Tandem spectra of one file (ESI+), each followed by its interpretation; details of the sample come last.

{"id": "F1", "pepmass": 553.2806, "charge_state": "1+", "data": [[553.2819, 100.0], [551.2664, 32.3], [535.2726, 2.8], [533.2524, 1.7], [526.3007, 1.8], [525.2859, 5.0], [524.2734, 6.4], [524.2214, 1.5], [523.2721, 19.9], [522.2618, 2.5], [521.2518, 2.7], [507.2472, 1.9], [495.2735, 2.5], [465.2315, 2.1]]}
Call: Level 4: C26H33FN10O3 | [M+H]+. tR 407 s.
Annotated peaks: 465.2315 = C22H26FN10O+ (loss of C4H8O2) | 495.2735 = C24H32FN10O+ (loss of C2H2O2) | 521.2518 = C25H30FN10O2+ (loss of CH4O) | 523.2721 = C25H32FN10O2+ (loss of CH2O) | 525.2859 = C25H34FN10O2+ (loss of CO) | 535.2726 = C26H32FN10O2+ (loss of H2O) | 553.2819 = precursor

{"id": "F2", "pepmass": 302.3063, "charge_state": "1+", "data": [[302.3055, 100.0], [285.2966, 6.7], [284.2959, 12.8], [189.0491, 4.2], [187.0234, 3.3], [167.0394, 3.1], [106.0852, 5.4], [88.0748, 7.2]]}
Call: The ion is C18H40NO2+. Class: Fatty Acyls. (p = 1.00). tR 352 s.
Annotated peaks: 284.2959 = C18H38NO+ (loss of H2O) | 302.3055 = precursor

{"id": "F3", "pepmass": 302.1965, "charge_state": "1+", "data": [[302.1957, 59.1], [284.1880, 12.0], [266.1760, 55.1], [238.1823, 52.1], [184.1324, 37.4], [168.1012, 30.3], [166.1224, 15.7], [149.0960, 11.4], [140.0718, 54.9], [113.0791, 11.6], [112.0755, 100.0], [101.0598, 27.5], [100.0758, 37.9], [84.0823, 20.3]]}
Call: The ion is C15H28NO5+. (p = 0.92). tR 181 s.
Annotated peaks: 100.0758 = C5H10NO+ | 101.0598 = C5H9O2+ | 112.0755 = C6H10NO+ (loss of C9H18O4) | 140.0718 = C7H10NO2+ (loss of C8H18O3) | 149.0960 = C10H13O+ (loss of C5H15NO4) | 166.1224 = C10H16NO+ (loss of C5H12O4) | 168.1012 = C9H14NO2+ (loss of C6H14O3) | 184.1324 = C10H18NO2+ (loss of C5H10O3) | 238.1823 = C14H24NO2+ (loss of CH2O2 + H2O) | 266.1760 = C15H24NO3+ (loss of 2 H2O) | 284.1880 = C15H26NO4+ (loss of H2O) | 302.1957 = precursor

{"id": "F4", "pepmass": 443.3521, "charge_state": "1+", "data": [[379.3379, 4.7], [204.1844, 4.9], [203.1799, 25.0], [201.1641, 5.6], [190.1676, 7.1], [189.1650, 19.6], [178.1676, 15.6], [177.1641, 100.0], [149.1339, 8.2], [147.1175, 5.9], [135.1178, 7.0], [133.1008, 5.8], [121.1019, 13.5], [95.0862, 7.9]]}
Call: Ion C29H47O3+, likely [M+H]+ of C29H46O3; structure open. Class: Prenol lipids. (p = 0.86). tR 438 s.
Annotated peaks: 95.0862 = C7H11+ | 121.1019 = C9H13+ | 133.1008 = C10H13+ | 135.1178 = C10H15+ | 147.1175 = C11H15+ | 149.1339 = C11H17+ | 177.1641 = C13H21+ | 189.1650 = C14H21+ | 201.1641 = C15H21+ | 203.1799 = C15H23+ | 379.3379 = C28H43+ (loss of CH2O2 + H2O)

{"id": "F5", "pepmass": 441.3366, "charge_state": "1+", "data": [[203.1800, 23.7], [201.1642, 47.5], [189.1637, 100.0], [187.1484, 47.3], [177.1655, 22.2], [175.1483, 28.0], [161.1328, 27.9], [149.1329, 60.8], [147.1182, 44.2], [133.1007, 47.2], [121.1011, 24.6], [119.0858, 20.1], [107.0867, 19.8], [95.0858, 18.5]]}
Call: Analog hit: a known compound | C=C(C)C1CCC2(C(=O)O)CCC3(C)C(CCC4C5(C)CCC(=O)C(C)(C)C5C(O)CC43C)C12 | [M+H-H2O]+ | delta -12.0000 | -C. Ion formula C29H45O3+. The link is tentative. tR 461 s.
Annotated peaks: 95.0858 = C7H11+ | 107.0867 = C8H11+ | 119.0858 = C9H11+ | 121.1011 = C9H13+ | 133.1007 = C10H13+ | 147.1182 = C11H15+ | 149.1329 = C11H17+ | 161.1328 = C12H17+ | 175.1483 = C13H19+ | 177.1655 = C13H21+ | 187.1484 = C14H19+ | 189.1637 = C14H21+ | 201.1642 = C15H21+ | 203.1800 = C15H23+

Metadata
Organism: Rhinoceros unicornis
Mass spectrometer: maXis
Study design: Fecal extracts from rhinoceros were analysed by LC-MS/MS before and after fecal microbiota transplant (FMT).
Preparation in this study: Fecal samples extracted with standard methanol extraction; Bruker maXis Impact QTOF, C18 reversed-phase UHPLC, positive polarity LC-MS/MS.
Extract: methanol
Material: feces
Method: maXis C18 UHPLC positive
Project: SD Zoo - Rhino FMT - Maxis
